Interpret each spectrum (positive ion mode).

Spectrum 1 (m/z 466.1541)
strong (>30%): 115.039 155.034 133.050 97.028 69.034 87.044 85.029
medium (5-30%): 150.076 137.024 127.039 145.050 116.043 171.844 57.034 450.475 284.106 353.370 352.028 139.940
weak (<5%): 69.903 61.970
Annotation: Ion formula C18H28NO13+; adduct and structure open. Estimated probability 1.00. RT = 0.9 min.
Peaks:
  155.034 C7H7O4+
  150.076 C5H12NO4+
  145.050 C6H9O4+
  137.024 C7H5O3+
  133.050 C5H9O4+
  127.039 C6H7O3+
  115.039 C5H7O3+
  97.028 C5H5O2+
  87.044 C4H7O2+
  85.029 C4H5O2+
  69.034 C4H5O+
  57.034 C3H5O+

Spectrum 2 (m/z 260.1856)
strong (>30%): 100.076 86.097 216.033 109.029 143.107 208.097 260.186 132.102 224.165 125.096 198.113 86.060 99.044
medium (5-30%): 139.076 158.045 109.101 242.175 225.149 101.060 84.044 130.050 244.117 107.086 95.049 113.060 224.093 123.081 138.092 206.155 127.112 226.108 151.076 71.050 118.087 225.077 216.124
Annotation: Ion formula C13H26NO4+; adduct and structure open. Estimated probability 0.95. RT = 1.1 min.
Peaks:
  260.186 C13H26NO4+ (precursor)
  242.175 C13H24NO3+
  225.149 C13H21O3+
  224.165 C13H22NO2+
  216.124 C10H18NO4+
  206.155 C13H20NO+
  198.113 C10H16NO3+
  143.107 C8H15O2+
  139.076 C8H11O2+
  138.092 C8H12NO+
  132.102 C6H14NO2+
  130.050 C5H8NO3+
  127.112 C8H15O+
  125.096 C8H13O+
  123.081 C8H11O+
  118.087 C5H12NO2+
  113.060 C6H9O2+
  109.101 C8H13+
  109.029 C6H5O2+
  107.086 C8H11+
  101.060 C5H9O2+
  100.076 C5H10NO+
  99.044 C5H7O2+
  95.049 C6H7O+
  86.097 C5H12N+
  86.060 C4H8NO+
  84.044 C4H6NO+
  71.050 C4H7O+

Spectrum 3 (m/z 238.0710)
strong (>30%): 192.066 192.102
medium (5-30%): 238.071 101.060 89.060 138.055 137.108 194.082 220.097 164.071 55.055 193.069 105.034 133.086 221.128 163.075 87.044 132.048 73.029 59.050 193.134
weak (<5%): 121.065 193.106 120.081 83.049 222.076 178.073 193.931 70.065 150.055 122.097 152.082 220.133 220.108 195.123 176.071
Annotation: Ion C11H12NO5+, likely [M+H]+ of C11H11NO5; structure open. Estimated probability 0.97. RT = 0.7 min.
Peaks:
  238.071 C11H12NO5+ (precursor)
  194.082 C10H12NO3+
  192.066 C10H10NO3+
  164.071 C9H10NO2+
  163.075 C10H11O2+
  138.055 C7H8NO2+
  121.065 C8H9O+
  120.081 C8H10N+
  105.034 C7H5O+
  101.060 C5H9O2+
  87.044 C4H7O2+
  83.049 C5H7O+
  73.029 C3H5O2+
  70.065 C4H8N+
  59.050 C3H7O+
  55.055 C4H7+

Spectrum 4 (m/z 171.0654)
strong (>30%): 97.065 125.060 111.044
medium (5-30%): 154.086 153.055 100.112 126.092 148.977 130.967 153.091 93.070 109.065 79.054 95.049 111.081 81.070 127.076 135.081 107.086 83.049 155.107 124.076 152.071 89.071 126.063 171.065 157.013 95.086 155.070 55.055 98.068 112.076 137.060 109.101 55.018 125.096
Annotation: Ion C8H11O4+, likely [M+H]+ of C8H10O4; structure open. Estimated probability 0.91. RT = 0.9 min.
Peaks:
  171.065 C8H11O4+ (precursor)
  153.055 C8H9O3+
  127.076 C7H11O2+
  125.060 C7H9O2+
  111.044 C6H7O2+
  109.065 C7H9O+
  97.065 C6H9O+
  95.049 C6H7O+
  93.070 C7H9+
  83.049 C5H7O+
  81.070 C6H9+
  79.054 C6H7+
  55.055 C4H7+
  55.018 C3H3O+

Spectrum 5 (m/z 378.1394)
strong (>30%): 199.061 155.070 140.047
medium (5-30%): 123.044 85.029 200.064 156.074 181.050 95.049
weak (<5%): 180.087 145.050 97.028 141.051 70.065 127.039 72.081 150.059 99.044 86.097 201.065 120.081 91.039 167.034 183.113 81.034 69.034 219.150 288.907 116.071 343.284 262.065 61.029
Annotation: [M+NH4]+ of C15H20O10: Glucosyringic acid, COc1cc(C(=O)O)cc(OC)c1OC1OC(CO)C(O)C(O)C1O, or an isomer much like it. Class: Tannins. Estimated probability 0.94. RT = 0.9 min.
Peaks:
  199.061 C9H11O5+
  181.050 C9H9O4+
  180.087 C6H14NO5+
  155.070 C8H11O3+
  140.047 C7H8O3+•
  123.044 C7H7O2+
  95.049 C6H7O+
  85.029 C4H5O2+
Structure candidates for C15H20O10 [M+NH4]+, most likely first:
  Glucosyringic acid, COc1cc(C(=O)O)cc(OC)c1OC1OC(CO)C(O)C(O)C1O 0.40
  Benzoic acid + 1O, 2MeO, O-Hex, COc1cc(C(=O)OC2OC(CO)C(O)C(O)C2O)cc(OC)c1O 0.12
  not listed 0.48

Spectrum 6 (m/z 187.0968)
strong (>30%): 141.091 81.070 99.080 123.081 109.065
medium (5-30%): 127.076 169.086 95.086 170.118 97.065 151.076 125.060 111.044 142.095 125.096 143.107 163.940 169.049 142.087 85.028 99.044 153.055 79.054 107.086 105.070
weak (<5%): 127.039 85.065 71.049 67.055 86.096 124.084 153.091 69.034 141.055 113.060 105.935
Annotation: Ion formula C9H15O4+; adduct and structure open. Estimated probability 1.00. RT = 0.9 min.
Peaks:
  169.086 C9H13O3+
  153.055 C8H9O3+
  151.076 C9H11O2+
  143.107 C8H15O2+
  141.091 C8H13O2+
  127.076 C7H11O2+
  127.039 C6H7O3+
  125.096 C8H13O+
  125.060 C7H9O2+
  123.081 C8H11O+
  111.044 C6H7O2+
  109.065 C7H9O+
  107.086 C8H11+
  105.070 C8H9+
  99.080 C6H11O+
  99.044 C5H7O2+
  97.065 C6H9O+
  95.086 C7H11+
  85.065 C5H9O+
  85.028 C4H5O2+
  81.070 C6H9+
  79.054 C6H7+
  71.049 C4H7O+
  69.034 C4H5O+
  67.055 C5H7+

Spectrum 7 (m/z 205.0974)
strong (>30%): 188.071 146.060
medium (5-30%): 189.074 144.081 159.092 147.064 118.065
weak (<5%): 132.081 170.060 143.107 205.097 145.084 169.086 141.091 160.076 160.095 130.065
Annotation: Neutral formula C11H12N2O2 ([M+H]+); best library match Tryptophan, SMILES NC(Cc1c[nH]c2ccccc12)C(=O)O. Could also be O=C(O)CNCc1c[nH]c2ccccc12. Compound class: Organoheterocyclic compounds > Indoles and derivatives. RT = 1.0 min.
Peaks:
  205.097 C11H13N2O2+ (precursor)
  188.071 C11H10NO2+
  170.060 C11H8NO+
  160.076 C10H10NO+
  159.092 C10H11N2+
  146.060 C9H8NO+
  144.081 C10H10N+
  132.081 C9H10N+
  130.065 C9H8N+
  118.065 C8H8N+

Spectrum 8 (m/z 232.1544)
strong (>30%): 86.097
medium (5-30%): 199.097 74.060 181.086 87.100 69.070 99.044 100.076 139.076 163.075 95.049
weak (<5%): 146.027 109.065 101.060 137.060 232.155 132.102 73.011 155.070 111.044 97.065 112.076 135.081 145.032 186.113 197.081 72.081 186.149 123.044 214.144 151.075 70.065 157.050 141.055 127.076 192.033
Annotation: Ion formula C11H22NO4+; adduct and structure open. Class: Carboxylic acids and derivatives. Estimated probability 1.00. RT = 0.8 min.
Peaks:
  232.155 C11H22NO4+ (precursor)
  139.076 C8H11O2+
  109.065 C7H9O+
  100.076 C5H10NO+
  99.044 C5H7O2+
  95.049 C6H7O+
  86.097 C5H12N+
  74.060 C3H8NO+
  69.070 C5H9+

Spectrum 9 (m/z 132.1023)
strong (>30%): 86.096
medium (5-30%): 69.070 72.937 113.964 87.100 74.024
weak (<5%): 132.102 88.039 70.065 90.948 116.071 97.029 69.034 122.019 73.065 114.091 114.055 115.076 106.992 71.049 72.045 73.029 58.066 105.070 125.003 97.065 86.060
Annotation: Ion C6H14NO2+, likely [M+H]+ of C6H13NO2; structure open. Estimated probability 0.97. RT = 0.9 min.
Peaks:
  132.102 C6H14NO2+ (precursor)
  86.096 C5H12N+
  74.024 C2H4NO2+
  69.070 C5H9+
Structure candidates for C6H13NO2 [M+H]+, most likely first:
  Leucine, CC(C)CC(N)C(=O)O 0.22
  Isoleucine, CCC(C)C(N)C(=O)O 0.12
  Norleucine, CCCCC(N)C(=O)O 0.05
  not listed 0.61

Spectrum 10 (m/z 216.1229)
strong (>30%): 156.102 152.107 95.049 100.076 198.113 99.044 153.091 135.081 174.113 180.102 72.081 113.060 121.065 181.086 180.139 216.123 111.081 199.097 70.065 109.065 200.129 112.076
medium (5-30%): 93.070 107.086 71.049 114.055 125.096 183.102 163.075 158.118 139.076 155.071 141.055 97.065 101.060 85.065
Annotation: Ion C10H18NO4+, likely [M+H]+ of C10H17NO4; structure open. Estimated probability 0.75. RT = 1.1 min.
Peaks:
  216.123 C10H18NO4+ (precursor)
  199.097 C10H15O4+
  198.113 C10H16NO3+
  181.086 C10H13O3+
  180.102 C10H14NO2+
  174.113 C8H16NO3+
  163.075 C10H11O2+
  158.118 C8H16NO2+
  156.102 C8H14NO2+
  155.071 C8H11O3+
  153.091 C9H13O2+
  152.107 C9H14NO+
  141.055 C7H9O3+
  139.076 C8H11O2+
  135.081 C9H11O+
  125.096 C8H13O+
  121.065 C8H9O+
  114.055 C5H8NO2+
  113.060 C6H9O2+
  112.076 C6H10NO+
  111.081 C7H11O+
  109.065 C7H9O+
  107.086 C8H11+
  101.060 C5H9O2+
  100.076 C5H10NO+
  99.044 C5H7O2+
  97.065 C6H9O+
  95.049 C6H7O+
  93.070 C7H9+
  85.065 C5H9O+
  72.081 C4H10N+
  71.049 C4H7O+
  70.065 C4H8N+
Structure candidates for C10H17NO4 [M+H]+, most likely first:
  3-methyl-2-(4-oxopentanoylamino)butanoic acid, CC(=O)CCC(=O)NC(C(=O)O)C(C)C 0.37
  not listed 0.63

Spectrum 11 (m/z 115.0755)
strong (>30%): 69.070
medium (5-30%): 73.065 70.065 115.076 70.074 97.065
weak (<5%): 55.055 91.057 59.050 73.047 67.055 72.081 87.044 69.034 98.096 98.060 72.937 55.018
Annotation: Gamma-Caprolactone, C6H10O2, [M+H]+, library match (level 2). SMILES CCC1CCC(=O)O1. RT = 0.8 min.
Peaks:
  115.076 C6H11O2+ (precursor)
  97.065 C6H9O+
  73.065 C4H9O+
  69.070 C5H9+
  67.055 C5H7+
  55.055 C4H7+

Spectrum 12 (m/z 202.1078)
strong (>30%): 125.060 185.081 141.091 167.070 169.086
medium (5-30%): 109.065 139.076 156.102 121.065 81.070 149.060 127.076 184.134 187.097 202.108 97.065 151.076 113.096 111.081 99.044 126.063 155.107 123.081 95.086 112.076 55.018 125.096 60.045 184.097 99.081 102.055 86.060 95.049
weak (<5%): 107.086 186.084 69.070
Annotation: Ion formula C9H16NO4+; adduct and structure open. Estimated probability 0.98. RT = 0.9 min.
Peaks:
  202.108 C9H16NO4+ (precursor)
  185.081 C9H13O4+
  184.097 C9H14NO3+
  167.070 C9H11O3+
  156.102 C8H14NO2+
  149.060 C9H9O2+
  141.091 C8H13O2+
  139.076 C8H11O2+
  127.076 C7H11O2+
  125.096 C8H13O+
  125.060 C7H9O2+
  123.081 C8H11O+
  121.065 C8H9O+
  113.096 C7H13O+
  111.081 C7H11O+
  109.065 C7H9O+
  107.086 C8H11+
  99.081 C6H11O+
  99.044 C5H7O2+
  97.065 C6H9O+
  95.086 C7H11+
  95.049 C6H7O+
  81.070 C6H9+
  69.070 C5H9+
  55.018 C3H3O+

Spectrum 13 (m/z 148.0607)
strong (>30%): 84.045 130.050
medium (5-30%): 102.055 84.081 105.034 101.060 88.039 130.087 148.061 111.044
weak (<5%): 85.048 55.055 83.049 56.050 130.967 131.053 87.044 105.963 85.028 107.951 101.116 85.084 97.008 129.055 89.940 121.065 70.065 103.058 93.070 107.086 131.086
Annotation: Best structure, with high confidence: glutamic acid, NC(CCC(=O)O)C(=O)O (C5H9NO4, [M+H]+). Class: Carboxylic acids and derivatives. Estimated probability 0.93. RT = 0.8 min.
Peaks:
  148.061 C5H10NO4+ (precursor)
  130.050 C5H8NO3+
  102.055 C4H8NO2+
  88.039 C3H6NO2+
  84.045 C4H6NO+
Structure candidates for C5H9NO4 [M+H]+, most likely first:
  glutamic acid, NC(CCC(=O)O)C(=O)O 0.93
  not listed 0.07

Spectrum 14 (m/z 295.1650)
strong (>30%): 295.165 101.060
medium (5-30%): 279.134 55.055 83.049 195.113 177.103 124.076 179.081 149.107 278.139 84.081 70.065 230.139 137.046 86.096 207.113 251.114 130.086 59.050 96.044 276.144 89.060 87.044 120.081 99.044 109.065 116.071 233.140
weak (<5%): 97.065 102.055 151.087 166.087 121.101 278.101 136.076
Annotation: Ion formula probably C15H23N2O4+. Estimated probability 0.81. RT = 0.7 min.
Peaks:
  295.165 C15H23N2O4+ (precursor)
  279.134 C14H19N2O4+
  278.139 C15H20NO4+
  230.139 C11H20NO4+
  207.113 C11H15N2O2+
  195.113 C10H15N2O2+
  179.081 C9H11N2O2+
  177.103 C10H13N2O+
  166.087 C9H12NO2+
  151.087 C8H11N2O+
  149.107 C9H13N2+
  136.076 C8H10NO+
  130.086 C6H12NO2+
  124.076 C7H10NO+
  121.101 C9H13+
  120.081 C8H10N+
  116.071 C5H10NO2+
  109.065 C7H9O+
  102.055 C4H8NO2+
  101.060 C5H9O2+
  99.044 C5H7O2+
  97.065 C6H9O+
  96.044 C5H6NO+
  87.044 C4H7O2+
  86.096 C5H12N+
  84.081 C5H10N+
  83.049 C5H7O+
  70.065 C4H8N+
  59.050 C3H7O+
  55.055 C4H7+

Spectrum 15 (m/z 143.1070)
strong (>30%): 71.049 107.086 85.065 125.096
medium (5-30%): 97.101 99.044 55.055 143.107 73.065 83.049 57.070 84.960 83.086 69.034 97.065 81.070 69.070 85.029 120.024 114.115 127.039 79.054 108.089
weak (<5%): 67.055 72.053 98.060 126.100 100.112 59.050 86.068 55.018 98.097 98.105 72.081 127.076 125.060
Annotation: Ion formula C8H15O2+; adduct and structure open. Estimated probability 1.00. RT = 0.8 min.
Peaks:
  143.107 C8H15O2+ (precursor)
  125.096 C8H13O+
  107.086 C8H11+
  99.044 C5H7O2+
  97.101 C7H13+
  97.065 C6H9O+
  85.065 C5H9O+
  85.029 C4H5O2+
  83.086 C6H11+
  83.049 C5H7O+
  81.070 C6H9+
  79.054 C6H7+
  73.065 C4H9O+
  71.049 C4H7O+
  69.070 C5H9+
  69.034 C4H5O+
  67.055 C5H7+
  57.070 C4H9+
  55.055 C4H7+

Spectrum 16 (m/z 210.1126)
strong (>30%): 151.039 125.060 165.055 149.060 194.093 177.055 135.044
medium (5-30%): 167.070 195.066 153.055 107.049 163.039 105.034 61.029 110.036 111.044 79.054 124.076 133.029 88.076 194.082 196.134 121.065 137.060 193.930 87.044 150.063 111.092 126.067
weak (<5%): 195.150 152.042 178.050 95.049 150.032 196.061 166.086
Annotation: Ion formula C11H16NO3+; adduct and structure open. Estimated probability 0.99. RT = 1.0 min.
Peaks:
  194.082 C10H12NO3+
  167.070 C9H11O3+
  166.086 C9H12NO2+
  165.055 C9H9O3+
  153.055 C8H9O3+
  151.039 C8H7O3+
  149.060 C9H9O2+
  137.060 C8H9O2+
  135.044 C8H7O2+
  133.029 C8H5O2+
  125.060 C7H9O2+
  121.065 C8H9O+
  111.044 C6H7O2+
  110.036 C6H6O2+•
  107.049 C7H7O+
  105.034 C7H5O+
  95.049 C6H7O+
  87.044 C4H7O2+
  79.054 C6H7+
  61.029 C2H5O2+

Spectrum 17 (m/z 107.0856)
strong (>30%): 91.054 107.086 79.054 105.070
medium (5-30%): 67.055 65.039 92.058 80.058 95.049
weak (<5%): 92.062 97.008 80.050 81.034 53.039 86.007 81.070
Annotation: Ion formula C8H11+; adduct and structure open. Estimated probability 1.00. RT = 0.9 min.
Peaks:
  107.086 C8H11+ (precursor)
  91.054 C7H7+
  79.054 C6H7+
  67.055 C5H7+
  65.039 C5H5+

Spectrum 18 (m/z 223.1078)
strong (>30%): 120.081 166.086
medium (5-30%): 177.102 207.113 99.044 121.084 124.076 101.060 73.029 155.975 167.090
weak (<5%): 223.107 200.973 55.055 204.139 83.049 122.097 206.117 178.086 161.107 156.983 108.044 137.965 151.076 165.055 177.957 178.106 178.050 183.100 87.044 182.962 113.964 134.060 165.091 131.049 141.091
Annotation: Formula C11H14N2O3, ion [M+H]+. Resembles Glycyl-L-phenylalanine (NCC(=O)NC(Cc1ccccc1)C(=O)O) but not peak for peak; possibly an isomer. RT = 0.9 min.
Peaks:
  223.107 C11H15N2O3+ (precursor)
  178.086 C10H12NO2+
  178.050 C9H8NO3+
  177.102 C10H13N2O+
  166.086 C9H12NO2+
  165.055 C9H9O3+
  134.060 C8H8NO+
  131.049 C9H7O+
  122.097 C8H12N+
  120.081 C8H10N+
  108.044 C6H6NO+
  101.060 C5H9O2+
  87.044 C4H7O2+
  55.055 C4H7+

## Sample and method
Source: Homo sapiens
Mass spectrometer: Q Exactive
Study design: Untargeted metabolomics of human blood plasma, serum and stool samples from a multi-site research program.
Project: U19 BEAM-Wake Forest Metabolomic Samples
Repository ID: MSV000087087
